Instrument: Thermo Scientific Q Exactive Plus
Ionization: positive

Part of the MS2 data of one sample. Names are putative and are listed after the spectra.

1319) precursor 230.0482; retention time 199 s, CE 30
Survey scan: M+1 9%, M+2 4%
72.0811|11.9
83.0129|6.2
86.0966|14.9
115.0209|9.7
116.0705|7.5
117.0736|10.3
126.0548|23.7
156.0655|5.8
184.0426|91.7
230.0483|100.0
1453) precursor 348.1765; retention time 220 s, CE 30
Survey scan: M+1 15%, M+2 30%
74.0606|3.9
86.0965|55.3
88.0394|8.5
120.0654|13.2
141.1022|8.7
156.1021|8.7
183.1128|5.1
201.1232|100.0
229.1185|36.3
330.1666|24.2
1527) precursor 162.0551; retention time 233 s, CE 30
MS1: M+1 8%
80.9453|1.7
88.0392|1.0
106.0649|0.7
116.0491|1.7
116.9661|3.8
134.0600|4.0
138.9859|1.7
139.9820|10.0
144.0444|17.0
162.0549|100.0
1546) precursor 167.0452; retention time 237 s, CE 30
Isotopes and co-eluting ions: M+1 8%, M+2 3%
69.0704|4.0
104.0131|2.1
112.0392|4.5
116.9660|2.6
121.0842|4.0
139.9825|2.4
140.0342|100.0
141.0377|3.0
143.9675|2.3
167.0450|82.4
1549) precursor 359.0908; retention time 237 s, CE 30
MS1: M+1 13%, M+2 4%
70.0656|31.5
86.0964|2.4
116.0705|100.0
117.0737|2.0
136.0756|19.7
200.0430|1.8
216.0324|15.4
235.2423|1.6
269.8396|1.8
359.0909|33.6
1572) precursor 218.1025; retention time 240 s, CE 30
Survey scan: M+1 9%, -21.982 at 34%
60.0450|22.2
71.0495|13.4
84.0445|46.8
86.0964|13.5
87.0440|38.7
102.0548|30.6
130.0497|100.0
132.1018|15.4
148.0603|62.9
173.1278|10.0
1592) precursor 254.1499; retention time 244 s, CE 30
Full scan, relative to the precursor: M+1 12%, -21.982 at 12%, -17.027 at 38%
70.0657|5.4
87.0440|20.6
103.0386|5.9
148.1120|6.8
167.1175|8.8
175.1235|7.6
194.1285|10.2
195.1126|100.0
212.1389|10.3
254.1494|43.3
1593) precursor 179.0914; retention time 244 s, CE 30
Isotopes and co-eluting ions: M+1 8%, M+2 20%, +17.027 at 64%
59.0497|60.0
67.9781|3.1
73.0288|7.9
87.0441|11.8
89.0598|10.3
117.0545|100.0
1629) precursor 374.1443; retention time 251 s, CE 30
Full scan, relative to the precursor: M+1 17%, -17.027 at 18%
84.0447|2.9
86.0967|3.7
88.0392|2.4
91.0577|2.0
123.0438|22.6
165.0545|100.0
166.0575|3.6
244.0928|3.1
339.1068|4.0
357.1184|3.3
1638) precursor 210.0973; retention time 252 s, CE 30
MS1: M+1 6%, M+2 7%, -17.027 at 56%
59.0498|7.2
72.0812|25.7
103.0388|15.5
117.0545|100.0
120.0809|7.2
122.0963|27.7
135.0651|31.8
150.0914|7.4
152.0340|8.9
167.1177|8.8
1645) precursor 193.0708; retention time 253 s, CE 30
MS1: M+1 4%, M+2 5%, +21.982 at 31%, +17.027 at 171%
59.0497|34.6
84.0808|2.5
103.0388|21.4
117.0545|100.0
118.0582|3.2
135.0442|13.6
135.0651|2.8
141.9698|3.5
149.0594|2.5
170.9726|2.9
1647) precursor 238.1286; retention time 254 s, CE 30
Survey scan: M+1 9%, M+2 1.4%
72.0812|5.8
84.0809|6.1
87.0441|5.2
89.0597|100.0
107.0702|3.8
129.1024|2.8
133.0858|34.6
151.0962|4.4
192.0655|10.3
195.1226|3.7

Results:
1319 (230.0482): The ion is C9H12NO4S+. Class: Carboxylic acids and derivatives.
1453 (348.1765): C14H26N3O7+; most likely C14H25N3O7 as [M+H]+. No structure assigned. Confidence 0.97.
Ranked candidates for C14H25N3O7 [M+H]+: Asp-Leu-Thr, CC(C)CC(NC(=O)C(N)CC(=O)O)C(=O)NC(C(=O)O)C(C)O 0.17; Asp-Ile-Thr, CCC(C)C(NC(=O)C(N)CC(=O)O)C(=O)NC(C(=O)O)C(C)O 0.13; something else 0.70
1527 (162.0551): The ion is C9H8NO2+. Possibly formed in the source.
1546 (167.0452): C7H7N2O3+; most likely C7H6N2O3 as [M+H]+. No structure assigned. Class: Pyridines and derivatives.
Ranked candidates for C7H6N2O3 [M+H]+: 2-carbamoylpyridine-4-carboxylic acid, NC(=O)c1cc(C(=O)O)ccn1 0.09; 6-carbamoylpyridine-2-carboxylic acid, NC(=O)c1cccc(C(=O)O)n1 0.06; something else 0.85
1549 (359.0908): C14H19N2O7S+; most likely C14H18N2O7S as [M+H]+. No structure assigned. Class: Carboxylic acids and derivatives. Confidence 0.99.
Ranked candidates for C14H18N2O7S [M+H]+: NC(Cc1ccc(OS(=O)(=O)O)cc1)C(=O)N1CCCC1C(=O)O (in silico) 0.21; something else 0.79
1572 (218.1025): C9H16NO5+; most likely C9H15NO5 as [M+H]+. No structure assigned. Class: Carboxylic acids and derivatives. Confidence 0.96.
Ranked candidates for C9H15NO5 [M+H]+: 2-(butanoylamino)pentanedioic acid, CCCC(=O)NC(CCC(=O)O)C(=O)O 0.42; something else 0.58
1592 (254.1499): C12H20N3O3+; most likely C12H19N3O3 as [M+H]+. No structure assigned. Class: Carboxylic acids and derivatives. Confidence 0.93.
Ranked candidates for C12H19N3O3 [M+H]+: CC(=O)NCCCC1NC(=O)C2CCCN2C1=O (in silico) 0.22; something else 0.78
1593 (179.0914): C7H15O5+; most likely C7H14O5 as [M+H]+. No structure assigned. Confidence 0.98.
Ranked candidates for C7H14O5 [M+H]+: 2-(2-hydroxyethoxy)ethyl 2-methoxyacetate, COCC(=O)OCCOCCO 0.07; methyl 2-[2-(2-hydroxyethoxy)ethoxy]acetate, COC(=O)COCCOCCO 0.06; something else 0.87
1629 (374.1443): C16H24NO9+; most likely C16H20O9 as [M+NH4]+. No structure assigned. Class: Organooxygen compounds.
Ranked candidates for C16H20O9 [M+NH4]+: O=C(CCc1ccc(O)c(O)c1)OC1CC(O)(C(=O)O)CC(O)C1O 0.15; something else 0.85
1638 (210.0973): The ion is C7H16NO6+. Confidence 0.97.
1645 (193.0708): The ion is C7H13O6+.
1647 (238.1286): Best ion formula, uncertain: C9H20NO6+.
